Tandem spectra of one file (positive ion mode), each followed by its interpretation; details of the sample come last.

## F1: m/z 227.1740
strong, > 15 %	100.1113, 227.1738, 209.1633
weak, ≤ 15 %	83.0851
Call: The ion is C12H23N2O2+. Estimated probability 1.00. tR 2.5 min.
Peaks: 83.0851 = C6H11+; 100.1113 = C6H14N+; 209.1633 = C12H21N2O+ (loss of H2O); 227.1738 = C12H23N2O2+ (precursor)

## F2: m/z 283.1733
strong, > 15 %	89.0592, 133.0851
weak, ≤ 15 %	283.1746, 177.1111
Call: [M+H]+, C12H26O7, OCCOCCOCCOCCOCCOCCO, Hexaethylene glycol [level 2]. tR 2.5 min.
Peaks: 89.0592 = C4H9O2+; 133.0851 = C6H13O3+; 177.1111 = C8H17O4+; 283.1746 = C12H27O7+ (precursor)

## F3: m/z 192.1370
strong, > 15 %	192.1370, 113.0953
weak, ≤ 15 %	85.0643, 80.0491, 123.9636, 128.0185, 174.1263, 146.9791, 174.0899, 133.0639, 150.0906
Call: The ion is C12H18NO+. Estimated probability 0.93. tR 2.6 min.
Peaks: 80.0491 = C5H6N+; 85.0643 = C5H9O+; 113.0953 = C7H13O+ (loss of C5H5N); 133.0639 = C9H9O+ (loss of C3H9N); 150.0906 = C9H12NO+ (loss of C3H6); 174.1263 = C12H16N+ (loss of H2O); 192.1370 = C12H18NO+ (precursor)

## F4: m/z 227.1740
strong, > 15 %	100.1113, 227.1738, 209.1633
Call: The ion is C12H23N2O2+. Estimated probability 1.00. tR 2.6 min.
Peaks: 100.1113 = C6H14N+; 209.1633 = C12H21N2O+ (loss of H2O); 227.1738 = C12H23N2O2+ (precursor)

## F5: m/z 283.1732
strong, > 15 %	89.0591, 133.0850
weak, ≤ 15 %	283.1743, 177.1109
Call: Putatively Hexaethylene glycol (C12H26O7, [M+H]+): OCCOCCOCCOCCOCCOCCO. tR 2.6 min.
Peaks: 89.0591 = C4H9O2+; 133.0850 = C6H13O3+; 177.1109 = C8H17O4+; 283.1743 = C12H27O7+ (precursor)

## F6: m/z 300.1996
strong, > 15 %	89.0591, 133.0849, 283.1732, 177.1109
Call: C12H26O7, seen as [M+NH4]+; assigned to Hexaethylene glycol, OCCOCCOCCOCCOCCOCCO. Likely class: Organooxygen compounds. Estimated probability 0.95. tR 2.6 min.
Ranked candidates for C12H26O7 [M+NH4]+: 0.95 Hexaethylene glycol, OCCOCCOCCOCCOCCOCCO; 0.05 something else
Peaks: 89.0591 = C4H9O2+; 133.0849 = C6H13O3+; 283.1732 = C12H27O7+ (loss of NH3)

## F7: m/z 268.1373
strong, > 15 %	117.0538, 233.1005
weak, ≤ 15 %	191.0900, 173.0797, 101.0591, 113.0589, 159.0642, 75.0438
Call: Likely formula C10H18O7 ([M+NH4]+, ion C10H22NO7+). Estimated probability 0.98. tR 2.6 min.
Ranked candidates for C10H18O7 [M+NH4]+: 0.16 CC(=O)OCC(CO)OC(CO)COC(C)=O; 0.09 [2-acetyloxy-3-(2,3-dihydroxypropoxy)propyl] acetate, CC(=O)OCC(COCC(O)CO)OC(C)=O; 0.05 [3-(3-acetyloxy-2-hydroxypropoxy)-2-hydroxypropyl] acetate, CC(=O)OCC(O)COCC(O)COC(C)=O; 0.04 CC(=O)OCC(COC(CO)CO)OC(C)=O (in silico); 0.04 [3-(2-acetyloxy-3-hydroxypropoxy)-2-hydroxypropyl] acetate, CC(=O)OCC(O)COCC(CO)OC(C)=O; 0.62 something else
Peaks: 75.0438 = C3H7O2+; 101.0591 = C5H9O2+; 113.0589 = C6H9O2+; 117.0538 = C5H9O3+; 159.0642 = C7H11O4+; 173.0797 = C8H13O4+ (loss of C2H9NO3); 191.0900 = C8H15O5+ (loss of C2H7NO2); 233.1005 = C10H17O6+ (loss of H2O + NH3)

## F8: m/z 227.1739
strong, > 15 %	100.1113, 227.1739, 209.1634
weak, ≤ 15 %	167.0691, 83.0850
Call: The ion is C12H23N2O2+. Estimated probability 1.00. tR 2.7 min.
Peaks: 83.0850 = C6H11+; 100.1113 = C6H14N+; 209.1634 = C12H21N2O+ (loss of H2O); 227.1739 = C12H23N2O2+ (precursor)

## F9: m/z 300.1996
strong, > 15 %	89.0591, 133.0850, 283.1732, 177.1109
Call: C12H26O7, seen as [M+NH4]+; assigned to Hexaethylene glycol, OCCOCCOCCOCCOCCOCCO. Likely class: Organooxygen compounds. Estimated probability 0.95. tR 2.7 min.
Ranked candidates for C12H26O7 [M+NH4]+: 0.95 Hexaethylene glycol, OCCOCCOCCOCCOCCOCCO; 0.05 something else
Peaks: 89.0591 = C4H9O2+; 133.0850 = C6H13O3+; 283.1732 = C12H27O7+ (loss of NH3)

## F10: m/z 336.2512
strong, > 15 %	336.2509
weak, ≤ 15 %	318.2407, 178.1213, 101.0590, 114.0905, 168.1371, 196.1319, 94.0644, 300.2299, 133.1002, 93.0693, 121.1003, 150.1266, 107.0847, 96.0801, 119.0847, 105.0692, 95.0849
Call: The ion is C20H34NO3+. Estimated probability 1.00. tR 2.9 min.
Peaks: 93.0693 = C7H9+; 94.0644 = C6H8N+; 95.0849 = C7H11+; 96.0801 = C6H10N+; 101.0590 = C5H9O2+; 105.0692 = C8H9+; 107.0847 = C8H11+; 114.0905 = C6H12NO+; 119.0847 = C9H11+; 121.1003 = C9H13+; 133.1002 = C10H13+; 150.1266 = C10H16N+; 168.1371 = C10H18NO+; 178.1213 = C11H16NO+; 196.1319 = C11H18NO2+; 300.2299 = C20H30NO+ (loss of 2 H2O); 318.2407 = C20H32NO2+ (loss of H2O); 336.2509 = C20H34NO3+ (precursor)

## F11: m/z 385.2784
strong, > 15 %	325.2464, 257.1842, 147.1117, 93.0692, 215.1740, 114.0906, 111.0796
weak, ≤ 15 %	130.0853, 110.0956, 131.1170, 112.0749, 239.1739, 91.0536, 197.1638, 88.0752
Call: Likely formula C19H36N4O4 ([M+H]+, ion C19H37N4O4+). Estimated probability 0.83. tR 2.9 min.
Peaks: 88.0752 = C4H10NO+; 91.0536 = C7H7+; 93.0692 = C7H9+; 110.0956 = C7H12N+; 111.0796 = C7H11O+; 112.0749 = C6H10NO+; 114.0906 = C6H12NO+; 130.0853 = C6H12NO2+; 131.1170 = C6H15N2O+; 147.1117 = C6H15N2O2+; 197.1638 = C11H21N2O+; 215.1740 = C11H23N2O2+; 239.1739 = C13H23N2O2+; 257.1842 = C13H25N2O3+; 325.2464 = C18H33N2O3+ (loss of CH4N2O)

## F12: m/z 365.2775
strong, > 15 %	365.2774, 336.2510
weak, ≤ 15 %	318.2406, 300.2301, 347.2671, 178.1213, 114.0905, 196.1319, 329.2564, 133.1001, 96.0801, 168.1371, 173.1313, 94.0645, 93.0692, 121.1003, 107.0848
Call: Likely formula C21H36N2O3 ([M+H]+, ion C21H37N2O3+). Estimated probability 0.88. tR 2.9 min.
Peaks: 93.0692 = C7H9+; 94.0645 = C6H8N+; 96.0801 = C6H10N+; 107.0848 = C8H11+; 114.0905 = C6H12NO+; 121.1003 = C9H13+; 133.1001 = C10H13+; 168.1371 = C10H18NO+; 173.1313 = C13H17+; 178.1213 = C11H16NO+; 196.1319 = C11H18NO2+; 300.2301 = C20H30NO+ (loss of CH7NO2); 318.2406 = C20H32NO2+ (loss of CH5NO); 329.2564 = C21H33N2O+ (loss of 2 H2O); 336.2510 = C20H34NO3+ (loss of CH3N); 347.2671 = C21H35N2O2+ (loss of H2O); 365.2774 = C21H37N2O3+ (precursor)

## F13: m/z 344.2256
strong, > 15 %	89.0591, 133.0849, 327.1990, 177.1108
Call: C14H30O8, seen as [M+NH4]+; assigned to heptaethylene glycol, OCCOCCOCCOCCOCCOCCOCCO. Likely class: Organooxygen compounds. Estimated probability 0.96. tR 3.0 min.
Ranked candidates for C14H30O8 [M+NH4]+: 0.96 heptaethylene glycol, OCCOCCOCCOCCOCCOCCOCCO; 0.04 something else
Peaks: 89.0591 = C4H9O2+; 133.0849 = C6H13O3+; 177.1108 = C8H17O4+; 327.1990 = C14H31O8+ (loss of NH3)

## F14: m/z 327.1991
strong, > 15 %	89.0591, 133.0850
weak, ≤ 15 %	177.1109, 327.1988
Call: The ion is C14H31O8+. Likely class: Organooxygen compounds. Estimated probability 1.00. tR 3.0 min.
Peaks: 89.0591 = C4H9O2+; 133.0850 = C6H13O3+; 177.1109 = C8H17O4+; 327.1988 = C14H31O8+ (precursor)

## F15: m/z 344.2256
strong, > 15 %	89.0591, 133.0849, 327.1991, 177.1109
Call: C14H30O8, seen as [M+NH4]+; assigned to heptaethylene glycol, OCCOCCOCCOCCOCCOCCOCCO. Likely class: Organooxygen compounds. Estimated probability 0.96. tR 3.1 min.
Ranked candidates for C14H30O8 [M+NH4]+: 0.96 heptaethylene glycol, OCCOCCOCCOCCOCCOCCOCCO; 0.04 something else
Peaks: 89.0591 = C4H9O2+; 133.0849 = C6H13O3+; 177.1109 = C8H17O4+; 327.1991 = C14H31O8+ (loss of NH3)

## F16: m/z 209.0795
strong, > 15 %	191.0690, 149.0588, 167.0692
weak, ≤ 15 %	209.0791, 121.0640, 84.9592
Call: The ion is C11H13O4+. Estimated probability 1.00. tR 3.1 min.
Peaks: 121.0640 = C8H9O+ (loss of C3H4O3); 149.0588 = C9H9O2+ (loss of C2H4O2); 167.0692 = C9H11O3+ (loss of C2H2O); 191.0690 = C11H11O3+ (loss of H2O); 209.0791 = C11H13O4+ (precursor)

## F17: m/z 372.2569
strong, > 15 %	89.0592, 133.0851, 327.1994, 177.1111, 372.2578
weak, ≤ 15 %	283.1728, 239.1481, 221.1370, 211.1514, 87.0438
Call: Likely formula C16H34O8 ([M+NH4]+, ion C16H38NO8+). Likely class: Organooxygen compounds. Estimated probability 0.95. tR 3.1 min.
Ranked candidates for C16H34O8 [M+NH4]+: 0.20 CCOCCOCCOCCOCCOCCOCCOCCO; 0.80 something else
Peaks: 87.0438 = C4H7O2+; 89.0592 = C4H9O2+; 133.0851 = C6H13O3+; 177.1111 = C8H17O4+; 239.1481 = C10H23O6+; 283.1728 = C12H27O7+ (loss of C4H11NO); 327.1994 = C14H31O8+ (loss of C2H7N); 372.2578 = C16H38NO8+ (precursor)

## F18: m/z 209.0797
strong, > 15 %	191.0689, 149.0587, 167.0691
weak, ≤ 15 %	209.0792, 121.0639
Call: The ion is C11H13O4+. Estimated probability 1.00. tR 3.2 min.
Peaks: 121.0639 = C8H9O+ (loss of C3H4O3); 149.0587 = C9H9O2+ (loss of C2H4O2); 167.0691 = C9H11O3+ (loss of C2H2O); 191.0689 = C11H11O3+ (loss of H2O); 209.0792 = C11H13O4+ (precursor)

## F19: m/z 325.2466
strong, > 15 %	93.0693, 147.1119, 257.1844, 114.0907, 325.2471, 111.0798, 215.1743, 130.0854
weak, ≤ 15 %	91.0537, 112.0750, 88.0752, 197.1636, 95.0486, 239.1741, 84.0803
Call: The ion is C18H33N2O3+. Estimated probability 0.98. tR 3.2 min.
Peaks: 84.0803 = C5H10N+; 88.0752 = C4H10NO+; 91.0537 = C7H7+; 93.0693 = C7H9+; 95.0486 = C6H7O+; 111.0798 = C7H11O+; 112.0750 = C6H10NO+; 114.0907 = C6H12NO+; 130.0854 = C6H12NO2+; 147.1119 = C6H15N2O2+; 197.1636 = C11H21N2O+; 215.1743 = C11H23N2O2+; 239.1741 = C13H23N2O2+ (loss of C5H10O); 257.1844 = C13H25N2O3+ (loss of C5H8); 325.2471 = C18H33N2O3+ (precursor)

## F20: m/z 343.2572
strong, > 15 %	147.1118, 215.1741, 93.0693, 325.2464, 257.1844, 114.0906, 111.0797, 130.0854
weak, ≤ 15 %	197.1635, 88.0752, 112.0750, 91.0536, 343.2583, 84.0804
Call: Likely formula C18H34N2O4 ([M+H]+, ion C18H35N2O4+). Estimated probability 0.88. tR 3.2 min.
Peaks: 84.0804 = C5H10N+; 88.0752 = C4H10NO+; 91.0536 = C7H7+; 93.0693 = C7H9+; 111.0797 = C7H11O+; 112.0750 = C6H10NO+; 114.0906 = C6H12NO+; 130.0854 = C6H12NO2+; 147.1118 = C6H15N2O2+; 197.1635 = C11H21N2O+; 215.1741 = C11H23N2O2+; 257.1844 = C13H25N2O3+ (loss of C5H10O); 325.2464 = C18H33N2O3+ (loss of H2O); 343.2583 = C18H35N2O4+ (precursor)

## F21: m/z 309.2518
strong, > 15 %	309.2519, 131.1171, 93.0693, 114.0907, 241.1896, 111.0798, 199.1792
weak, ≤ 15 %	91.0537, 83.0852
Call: The ion is C18H33N2O2+. Estimated probability 0.99. tR 3.2 min.
Peaks: 83.0852 = C6H11+; 91.0537 = C7H7+; 93.0693 = C7H9+; 111.0798 = C7H11O+; 114.0907 = C6H12NO+; 131.1171 = C6H15N2O+; 199.1792 = C11H23N2O+; 241.1896 = C13H25N2O2+ (loss of C5H8); 309.2519 = C18H33N2O2+ (precursor)

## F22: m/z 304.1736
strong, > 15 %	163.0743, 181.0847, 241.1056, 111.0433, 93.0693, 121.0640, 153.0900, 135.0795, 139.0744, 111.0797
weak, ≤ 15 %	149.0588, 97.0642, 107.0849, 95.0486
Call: Likely formula C14H22O6 ([M+NH4]+, ion C14H26NO6+). Estimated probability 0.95. tR 3.3 min.
Peaks: 93.0693 = C7H9+; 95.0486 = C6H7O+; 97.0642 = C6H9O+; 107.0849 = C8H11+; 111.0433 = C6H7O2+; 111.0797 = C7H11O+; 121.0640 = C8H9O+; 135.0795 = C9H11O+; 139.0744 = C8H11O2+; 149.0588 = C9H9O2+; 153.0900 = C9H13O2+; 163.0743 = C10H11O2+; 241.1056 = C12H17O5+ (loss of C2H9NO)

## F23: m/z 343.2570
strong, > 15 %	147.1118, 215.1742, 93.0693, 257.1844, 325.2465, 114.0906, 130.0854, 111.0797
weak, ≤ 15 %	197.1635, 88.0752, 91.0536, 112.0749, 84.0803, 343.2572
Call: Likely formula C18H34N2O4 ([M+H]+, ion C18H35N2O4+). Estimated probability 0.88. tR 3.3 min.
Peaks: 84.0803 = C5H10N+; 88.0752 = C4H10NO+; 91.0536 = C7H7+; 93.0693 = C7H9+; 111.0797 = C7H11O+; 112.0749 = C6H10NO+; 114.0906 = C6H12NO+; 130.0854 = C6H12NO2+; 147.1118 = C6H15N2O2+; 197.1635 = C11H21N2O+; 215.1742 = C11H23N2O2+; 257.1844 = C13H25N2O3+ (loss of C5H10O); 325.2465 = C18H33N2O3+ (loss of H2O); 343.2572 = C18H35N2O4+ (precursor)

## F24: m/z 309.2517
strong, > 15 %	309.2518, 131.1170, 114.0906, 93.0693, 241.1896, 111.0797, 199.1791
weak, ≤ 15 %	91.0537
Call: The ion is C18H33N2O2+. Estimated probability 0.99. tR 3.3 min.
Peaks: 91.0537 = C7H7+; 93.0693 = C7H9+; 111.0797 = C7H11O+; 114.0906 = C6H12NO+; 131.1170 = C6H15N2O+; 199.1791 = C11H23N2O+; 241.1896 = C13H25N2O2+ (loss of C5H8); 309.2518 = C18H33N2O2+ (precursor)

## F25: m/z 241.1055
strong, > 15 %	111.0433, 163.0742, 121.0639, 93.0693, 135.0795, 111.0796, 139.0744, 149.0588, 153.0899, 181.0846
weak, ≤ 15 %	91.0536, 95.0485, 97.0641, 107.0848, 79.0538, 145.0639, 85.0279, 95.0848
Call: The ion is C12H17O5+. Estimated probability 1.00. tR 3.3 min.
Peaks: 79.0538 = C6H7+; 85.0279 = C4H5O2+; 91.0536 = C7H7+; 93.0693 = C7H9+; 95.0485 = C6H7O+; 95.0848 = C7H11+; 97.0641 = C6H9O+; 107.0848 = C8H11+; 111.0433 = C6H7O2+; 111.0796 = C7H11O+; 121.0639 = C8H9O+; 135.0795 = C9H11O+; 139.0744 = C8H11O2+; 145.0639 = C10H9O+ (loss of C2H8O4); 149.0588 = C9H9O2+ (loss of C3H8O3); 153.0899 = C9H13O2+ (loss of C3H4O3); 163.0742 = C10H11O2+ (loss of C2H6O3); 181.0846 = C10H13O3+ (loss of C2H4O2)

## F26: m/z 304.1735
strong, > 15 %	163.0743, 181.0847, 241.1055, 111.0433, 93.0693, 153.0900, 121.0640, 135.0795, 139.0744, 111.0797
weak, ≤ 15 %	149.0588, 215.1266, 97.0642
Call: Likely formula C14H22O6 ([M+NH4]+, ion C14H26NO6+). Estimated probability 0.95. tR 3.3 min.
Peaks: 93.0693 = C7H9+; 97.0642 = C6H9O+; 111.0433 = C6H7O2+; 111.0797 = C7H11O+; 121.0640 = C8H9O+; 135.0795 = C9H11O+; 139.0744 = C8H11O2+; 149.0588 = C9H9O2+; 153.0900 = C9H13O2+; 163.0743 = C10H11O2+; 215.1266 = C11H19O4+ (loss of C3H7NO2); 241.1055 = C12H17O5+ (loss of C2H9NO)

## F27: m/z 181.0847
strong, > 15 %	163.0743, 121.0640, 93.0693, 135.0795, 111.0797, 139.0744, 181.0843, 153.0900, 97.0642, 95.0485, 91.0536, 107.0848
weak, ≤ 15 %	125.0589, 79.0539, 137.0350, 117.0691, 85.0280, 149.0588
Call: The ion is C10H13O3+. Estimated probability 1.00. tR 3.4 min.
Peaks: 79.0539 = C6H7+; 85.0280 = C4H5O2+ (loss of C6H8O); 91.0536 = C7H7+ (loss of C3H6O3); 93.0693 = C7H9+ (loss of C3H4O3); 95.0485 = C6H7O+ (loss of C4H6O2); 97.0642 = C6H9O+ (loss of C4H4O2); 107.0848 = C8H11+ (loss of C2H2O3); 111.0797 = C7H11O+ (loss of C3H2O2); 117.0691 = C9H9+ (loss of CH2O2 + H2O); 121.0640 = C8H9O+ (loss of C2H4O2); 125.0589 = C7H9O2+ (loss of C3H4O); 135.0795 = C9H11O+ (loss of CH2O2); 139.0744 = C8H11O2+ (loss of C2H2O); 149.0588 = C9H9O2+ (loss of CH4O); 153.0900 = C9H13O2+ (loss of CO); 163.0743 = C10H11O2+ (loss of H2O); 181.0843 = C10H13O3+ (precursor)

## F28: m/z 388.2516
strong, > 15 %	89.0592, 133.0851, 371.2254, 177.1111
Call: C16H34O9, seen as [M+NH4]+; assigned to Octaethylene glycol, OCCOCCOCCOCCOCCOCCOCCOCCO. Estimated probability 0.92. tR 3.4 min.
Ranked candidates for C16H34O9 [M+NH4]+: 0.92 Octaethylene glycol, OCCOCCOCCOCCOCCOCCOCCOCCO; 0.08 something else
Peaks: 89.0592 = C4H9O2+; 133.0851 = C6H13O3+; 177.1111 = C8H17O4+; 371.2254 = C16H35O9+ (loss of NH3)

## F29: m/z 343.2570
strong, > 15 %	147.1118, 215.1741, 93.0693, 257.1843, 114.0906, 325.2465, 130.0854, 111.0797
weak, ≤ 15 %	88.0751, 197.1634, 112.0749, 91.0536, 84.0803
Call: Likely formula C18H34N2O4 ([M+H]+, ion C18H35N2O4+). Estimated probability 0.88. tR 3.4 min.
Peaks: 84.0803 = C5H10N+; 88.0751 = C4H10NO+; 91.0536 = C7H7+; 93.0693 = C7H9+; 111.0797 = C7H11O+; 112.0749 = C6H10NO+; 114.0906 = C6H12NO+; 130.0854 = C6H12NO2+; 147.1118 = C6H15N2O2+; 197.1634 = C11H21N2O+; 215.1741 = C11H23N2O2+; 257.1843 = C13H25N2O3+ (loss of C5H10O); 325.2465 = C18H33N2O3+ (loss of H2O)

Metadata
Source given for the study: environmental samples
MS platform: Q Exactive
Preparation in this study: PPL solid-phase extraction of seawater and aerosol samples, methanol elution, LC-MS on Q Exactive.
This injection: time: bloom 1; extract: PPL solid-phase extraction, methanol elution
Dataset: IIN - MART2018 Sea Spray Aerosol
Tags: Aerosol, DOM, Sea Spray Aerosol, Non-targted metabolomics
Accession: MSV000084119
